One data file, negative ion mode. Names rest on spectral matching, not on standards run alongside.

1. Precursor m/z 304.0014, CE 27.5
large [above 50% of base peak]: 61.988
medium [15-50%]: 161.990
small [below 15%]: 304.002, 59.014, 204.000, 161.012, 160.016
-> Not annotated.

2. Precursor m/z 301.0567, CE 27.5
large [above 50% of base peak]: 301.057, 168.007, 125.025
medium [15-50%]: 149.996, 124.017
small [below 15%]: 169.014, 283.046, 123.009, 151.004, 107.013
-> Likely formula C12H14O9 ([M-H]-, ion C12H13O9-).

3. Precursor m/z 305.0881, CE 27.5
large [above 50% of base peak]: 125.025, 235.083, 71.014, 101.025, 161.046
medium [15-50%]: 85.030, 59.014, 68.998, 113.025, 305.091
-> Likely formula C12H18O9 ([M-H]-, ion C12H17O9-).
Possible structures for C12H18O9 [M-H]- (probability): OCC1OC(OC2C3OC4COC2C4O3)C(O)C(O)C1O (in silico): 0.04 | OC1C2COC1C(O)C(OC1OC3COC(C3O)C1O)O2: 0.03 | CC1OC(CO)=C(OC2OC(CO)C(O)C(O)C2O)C1=O: 0.03 | other: 0.90

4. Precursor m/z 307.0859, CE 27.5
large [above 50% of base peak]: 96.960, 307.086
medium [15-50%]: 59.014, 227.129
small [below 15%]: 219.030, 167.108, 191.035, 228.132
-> Likely formula C12H20O7S ([M-H]-, ion C12H19O7S-).
Possible structures for C12H20O7S [M-H]- (probability): 11-sulfooxy-9,10-dihydrojasmonic acid, CC(CCCC1C(=O)CCC1CC(=O)O)OS(=O)(=O)O: 0.16 | 12-sulfooxy-9,10-dihydrojasmonic acid, O=C(O)CC1CCC(=O)C1CCCCCOS(=O)(=O)O: 0.06 | other: 0.78

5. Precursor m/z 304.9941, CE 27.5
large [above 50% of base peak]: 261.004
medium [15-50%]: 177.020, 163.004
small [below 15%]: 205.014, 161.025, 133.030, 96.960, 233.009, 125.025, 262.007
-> Likely formula C13H6O9 ([M-H]-, ion C13H5O9-).

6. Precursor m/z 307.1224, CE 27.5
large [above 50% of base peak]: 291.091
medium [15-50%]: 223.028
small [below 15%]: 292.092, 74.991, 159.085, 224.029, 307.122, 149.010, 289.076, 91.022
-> C13H23O6S- fits the precursor and fragments; [M-H]- of C13H24O6S. Structure not assigned.

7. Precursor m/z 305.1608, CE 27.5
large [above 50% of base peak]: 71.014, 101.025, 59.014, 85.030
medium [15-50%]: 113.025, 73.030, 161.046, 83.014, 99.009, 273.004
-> The ion is C14H25O7-.

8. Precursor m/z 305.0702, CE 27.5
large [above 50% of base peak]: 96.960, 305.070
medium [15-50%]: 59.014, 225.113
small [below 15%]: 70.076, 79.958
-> Likely formula C12H18O7S ([M-H]-, ion C12H17O7S-).
Possible structures for C12H18O7S [M-H]- (probability): Sulfo jasmonate, O=C(O)CC1CCC(=O)C1CC=CCCOS(=O)(=O)O: 0.30 | CC(C=CCC1C(=O)CCC1CC(=O)O)OS(=O)(=O)O: 0.07 | other: 0.63

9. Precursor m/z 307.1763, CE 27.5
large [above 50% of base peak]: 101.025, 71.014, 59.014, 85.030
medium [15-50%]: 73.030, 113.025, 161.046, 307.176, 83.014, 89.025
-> Likely formula C14H28O7 ([M-H]-, ion C14H27O7-). Class: Fatty Acyls.

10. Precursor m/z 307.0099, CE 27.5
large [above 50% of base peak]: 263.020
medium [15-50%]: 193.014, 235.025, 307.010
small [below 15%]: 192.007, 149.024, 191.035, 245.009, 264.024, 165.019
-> Likely formula C13H8O9 ([M-H]-, ion C13H7O9-).

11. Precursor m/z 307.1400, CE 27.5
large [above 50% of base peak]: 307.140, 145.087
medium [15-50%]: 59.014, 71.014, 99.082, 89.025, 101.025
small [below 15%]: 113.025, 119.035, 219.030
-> The ion is C13H23O8-. Class: Fatty Acyls.

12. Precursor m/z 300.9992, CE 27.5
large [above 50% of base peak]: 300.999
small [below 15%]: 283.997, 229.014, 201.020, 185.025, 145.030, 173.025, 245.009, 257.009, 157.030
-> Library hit: Ellagic acid; C14H6O8; [M-H]-; O=c1oc2c(O)c(O)cc3c(=O)oc4c(O)c(O)cc1c4c23. Regioisomers cannot be ruled out by MS2. Class: Phenylpropanoids and polyketides / Tannins.

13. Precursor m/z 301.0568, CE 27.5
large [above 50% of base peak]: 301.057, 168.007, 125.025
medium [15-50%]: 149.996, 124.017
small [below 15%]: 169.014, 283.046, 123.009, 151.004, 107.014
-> Likely formula C12H14O9 ([M-H]-, ion C12H13O9-).

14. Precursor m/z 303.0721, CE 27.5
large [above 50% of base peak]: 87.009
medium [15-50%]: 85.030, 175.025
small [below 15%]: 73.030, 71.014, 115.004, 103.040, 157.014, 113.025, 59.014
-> The ion is C12H15O9-.

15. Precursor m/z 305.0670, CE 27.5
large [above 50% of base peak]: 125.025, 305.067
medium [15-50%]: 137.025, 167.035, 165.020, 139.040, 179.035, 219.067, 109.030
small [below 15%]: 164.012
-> Level 2: Epigallocatechin | C15H14O7 | [M-H]- | Oc1cc(O)c2c(c1)OC(c1cc(O)c(O)c(O)c1)C(O)C2. (Phenylpropanoids and polyketides / Flavonoids).

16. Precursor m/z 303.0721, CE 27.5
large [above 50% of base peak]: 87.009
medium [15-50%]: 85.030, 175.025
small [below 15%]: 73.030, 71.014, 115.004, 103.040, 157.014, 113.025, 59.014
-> The ion is C12H15O9-.

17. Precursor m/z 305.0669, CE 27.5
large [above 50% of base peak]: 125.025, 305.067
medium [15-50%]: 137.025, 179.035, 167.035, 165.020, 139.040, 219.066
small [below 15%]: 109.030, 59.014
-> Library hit: Epigallocatechin; C15H14O7; [M-H]-; Oc1cc(O)c2c(c1)OC(c1cc(O)c(O)c(O)c1)C(O)C2. Belongs to Flavonoids.

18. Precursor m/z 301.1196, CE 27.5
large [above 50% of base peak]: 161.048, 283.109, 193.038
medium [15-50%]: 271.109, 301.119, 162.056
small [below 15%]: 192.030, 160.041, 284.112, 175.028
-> Ion formula probably C16H17N2O4-.
Possible structures for C16H18N2O4 [M-H]- (probability): Cc1ncc(CO)c(C2NCCc3cc(O)c(O)cc32)c1O: 0.16 | other: 0.84

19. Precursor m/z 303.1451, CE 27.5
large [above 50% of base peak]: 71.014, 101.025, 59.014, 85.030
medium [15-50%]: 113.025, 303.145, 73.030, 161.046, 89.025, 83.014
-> Formula only (level 4): C14H24O7, [M-H]-.

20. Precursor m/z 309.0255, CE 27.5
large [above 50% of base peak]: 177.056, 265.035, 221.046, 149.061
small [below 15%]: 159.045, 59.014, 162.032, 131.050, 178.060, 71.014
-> Ion formula probably C13H9O9-.

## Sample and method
Species named by the depositors: Punica granatum
Instrument: Q Exactive
Data set: Reference metabolome of Punica granatum, several tissues, redundant spectra removed
